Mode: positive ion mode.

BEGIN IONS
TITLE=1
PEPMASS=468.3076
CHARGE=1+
98.989 11
104.105 11
130.899 8
142.948 8
164.932 10
166.062 8 C5H13NO3P+
168.974 8
184.073 100
185.083 15 C12H11NO+•
186.085 10
209.034 8
224.018 10
251.192 10
255.187 12
259.025 6
265.178 8
265.923 6
281.727 6
285.242 11 C17H33O3+
296.939 8
315.990 11
326.281 10
328.954 11
346.133 5
355.977 6
372.322 9
399.076 10
463.375 6
END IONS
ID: The ion is C22H47NO7P+. Class: Glycerophospholipids. Confidence 0.99. Observed at 6.1 min.

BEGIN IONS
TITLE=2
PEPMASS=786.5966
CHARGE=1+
109.104 13
121.101 11 C9H13+
135.003 13
139.048 12
155.009 12
157.991 12
184.073 100
185.077 21
205.095 11
257.973 11
317.281 13
329.113 15 C15H22O6P+
342.312 11
350.284 14
352.276 14
354.972 11
430.986 13
456.197 12
471.847 16
489.238 12
518.318 17
534.237 17
603.539 17
605.554 13
659.234 14
664.261 12
688.288 12
769.115 11
END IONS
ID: Lipid: PC 36:2 (C44H84NO8P, [M+H]+). Only the total of carbons and double bonds is known. Observed at 6.7 min.

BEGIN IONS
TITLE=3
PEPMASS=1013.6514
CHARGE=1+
62.053 7
104.107 45 C5H14NO+
105.109 7
129.106 10
140.070 8 C7H10NO2+
162.052 6
199.077 7
261.925 7
295.229 5
331.686 8
342.272 7
348.063 8
368.931 6
448.237 6
459.241 14
460.245 6
518.321 100
518.398 6
519.324 42
519.385 9
520.324 8
542.322 6
553.046 6
599.432 6
627.278 6
629.296 6
691.249 8
1013.651 31 precursor
END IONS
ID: The ion is C48H100N2NaO14P2+. This ion alone may not settle the call. Confidence 0.91. Observed at 6.8 min.

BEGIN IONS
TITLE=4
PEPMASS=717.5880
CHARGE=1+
86.096 13 C5H12N+
116.092 11
129.090 12 C7H13O2+
135.004 9
137.147 10
149.019 10
184.073 100
185.080 16
186.076 12
186.107 11
263.243 11
279.001 10
282.282 10
291.063 11
292.156 13
308.281 12
320.985 10
337.275 9
339.120 13
339.347 10
402.945 9
480.352 10
549.494 11 C38H63NO+•
577.283 10
577.519 16
578.519 12
628.852 11
708.472 10
END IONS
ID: Fragments are those of a sphingomyelin. Mass fits SM 35:1;O2, C40H81N2O6P, as [M+H]+. Sum composition; the individual chains are not resolved. Observed at 8.1 min.

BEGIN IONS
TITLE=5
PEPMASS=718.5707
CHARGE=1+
49.996 9
111.109 8
135.009 8
162.994 10
181.027 10
183.066 8 C9H11O4+
184.073 100
185.072 8
195.002 9
198.085 11
199.118 13
274.066 9
277.221 8
282.269 12
300.002 9
329.232 8
333.019 9
339.286 12
346.022 10
349.206 9
520.850 8
525.338 8
542.489 9
577.513 23
578.525 8 C33H73NO4P+
606.364 10
666.574 8
716.441 9
END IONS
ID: Level 3: PC O-32:1 | C40H80NO7P | [M+H]+. Observed at 8.2 min.

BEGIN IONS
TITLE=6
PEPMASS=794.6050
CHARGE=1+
97.097 9
108.103 11
137.107 9
146.160 8
164.004 9
168.061 8
184.073 100
207.202 9
305.974 8
310.879 8
312.775 8
339.287 11 C21H39O3+
352.288 8
361.269 8
444.000 9
457.212 8
541.211 8
566.870 8
603.538 10 C39H71O4+
605.546 14
606.555 35 C35H77NO4P+
607.554 11
639.448 10
719.728 9
728.512 8
757.341 9
766.559 9
792.570 16
END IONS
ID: [M+H]+ of PC O-38:5, C46H84NO7P (rule-based lipid annotation). Observed at 8.2 min.

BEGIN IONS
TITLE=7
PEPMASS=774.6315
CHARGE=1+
93.058 11 C6H7N+•
95.092 8
109.112 11
129.059 11
134.109 8
149.138 9
161.082 8 C7H13O4+
184.073 100
203.144 9 C14H19O+
257.262 8
265.242 9
274.096 8
289.985 9
337.277 9
341.298 10
356.074 9
361.274 8 C23H37O3+
385.271 9 C18H42O6P+
394.965 9
421.902 8
425.269 10
572.964 8
591.571 8 C39H75O3+
593.573 9
599.482 8 C35H68O5P+
731.505 8
732.504 9
740.439 9
END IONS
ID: Level 3: PC O-36:1 | C44H88NO7P | [M+H]+. Observed at 8.3 min.

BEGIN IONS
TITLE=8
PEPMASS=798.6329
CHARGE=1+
73.976 9
124.998 6
134.974 5
150.974 6
155.016 7
164.011 6 C4H7NO4P+
184.005 6
184.046 6
184.072 100
184.116 6
185.085 6
195.003 8
254.828 6
317.922 5
323.207 6
333.313 6 C23H41O+
339.291 11 C21H39O3+
341.297 6
381.953 6
459.237 8
539.811 5
589.536 6
594.847 6
669.451 7
737.541 7
795.600 6
796.518 7
798.622 8
END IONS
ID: [M+H]+ of PC O-38:3, C46H88NO7P (rule-based lipid annotation). Observed at 8.8 min.

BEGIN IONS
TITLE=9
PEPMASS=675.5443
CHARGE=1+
80.950 10
116.991 11
135.011 15
138.056 11
175.033 11
184.074 100
185.079 20
204.149 10
252.261 9
285.276 13
311.265 8
312.255 10
313.018 11
313.279 9
327.230 9
327.262 9 C18H35N2O3+
337.117 13
339.695 11
356.859 10
394.439 10 C27H56N+
405.936 7
431.115 11
463.191 7
532.314 7
552.793 7
590.971 10
612.061 8
631.302 7
END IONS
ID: Lipid: SM 32:1;O2 (C37H75N2O6P, [M+H]+). Observed at 9.0 min.

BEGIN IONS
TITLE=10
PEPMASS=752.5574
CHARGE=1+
81.070 8 C6H9+
95.082 9
105.070 20 C8H9+
109.110 10
115.080 9
119.086 10 C9H11+
123.115 11
136.116 11
146.982 22
171.115 9
180.188 8
184.072 55
204.179 9
307.300 14 C21H39O+
330.273 18
337.276 15
340.290 10
361.272 100 C23H37O3+
362.273 19
363.286 16
390.302 16 C24H40NO3+
392.301 11
479.900 8
484.269 9
571.470 9 C37H63O4+
587.532 8
611.533 13
695.458 8
END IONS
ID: The ion is C43H79NO7P+. Class: Glycerophospholipids. Confidence 0.92. Observed at 9.5 min.

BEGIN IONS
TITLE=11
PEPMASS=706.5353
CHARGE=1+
85.103 8
98.983 6
124.932 7
133.084 7
134.015 15
175.130 9
184.073 100
186.079 13
216.923 7
245.989 8
285.016 6
296.914 7
339.288 7 C21H39O3+
340.288 6
346.166 8
357.237 7 C16H38O6P+
374.907 6
431.882 6
446.714 7
480.553 6 C33H70N+
528.464 8 C31H62NO5+
541.849 8
546.538 6
561.505 6
639.277 7
666.501 6
704.555 7
706.541 13 precursor
END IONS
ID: [M+H]+ of PC 30:0, C38H76NO8P (rule-based lipid annotation). Observed at 9.5 min.

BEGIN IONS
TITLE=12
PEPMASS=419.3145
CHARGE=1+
70.000 7
85.099 8
91.057 7
99.090 9
124.085 8
126.162 6
131.058 6
149.023 100 C8H5O3+
149.061 10 C9H9O2+
150.026 7
167.039 9
171.136 7
172.988 7
173.132 7 C13H17+
185.887 11
201.098 8
216.922 7
217.072 8
221.058 8
224.021 6
228.118 7
237.111 6 C13H17O4+
271.994 9
273.093 6
277.059 6
318.124 8
335.243 9
362.174 7
END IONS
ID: Ion C26H43O4+, likely [M+H]+ of C26H42O4; structure open. Class: Benzene and substituted derivatives. Confidence 0.93. Observed at 10.1 min.
Chance of each structure for C26H42O4 [M+H]+: Octyl decyl phthalate, CCCCCCCCCCOC(=O)c1ccccc1C(=O)OCCCCCCCC 4%; 2-O-(3-methylbutyl) 1-O-tridecyl benzene-1,2-dicarboxylate, CCCCCCCCCCCCCOC(=O)c1ccccc1C(=O)OCCC(C)C 4%; 1-O-dodecyl 2-O-(4-methylpentyl) benzene-1,2-dicarboxylate, CCCCCCCCCCCCOC(=O)c1ccccc1C(=O)OCCCC(C)C 3%; something else 89%

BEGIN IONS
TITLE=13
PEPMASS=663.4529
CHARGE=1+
82.949 5
190.016 6
208.931 5
218.950 5
226.953 7
256.963 5
258.939 5
286.934 5
310.312 5
311.287 7
317.887 6
331.951 5
346.026 5
358.325 5
386.208 5
400.965 5
435.667 5
439.201 15 C26H32O4P+
495.265 100 C30H40O4P+
496.270 46
496.357 5
503.446 6
551.328 40 C34H48O4P+
552.330 27
553.331 8
607.389 42 C38H56O4P+ (C4H8 lost)
608.393 31
663.449 9 precursor
END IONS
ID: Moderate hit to Tris(2,4-di-tert-butylphenyl)phosphate, C(C)(C)(C)c1ccc(OP(=O)(Oc2ccc(C(C)(C)C)cc2C(C)(C)C)Oc2ccc(C(C)(C)C)cc2C(C)(C)C)c(C(C)(C)C)c1; C42H63O4P as [M+H]+. The formula is firmer than the structure. Compound class: Organic phosphoric acids and derivatives. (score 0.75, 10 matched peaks). Observed at 12.6 min.

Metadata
Species: Homo sapiens
Instrument: maXis
Material: sputum
Method: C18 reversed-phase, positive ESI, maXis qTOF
Dataset: Cross Sectional CF Sputum Samples
Accession: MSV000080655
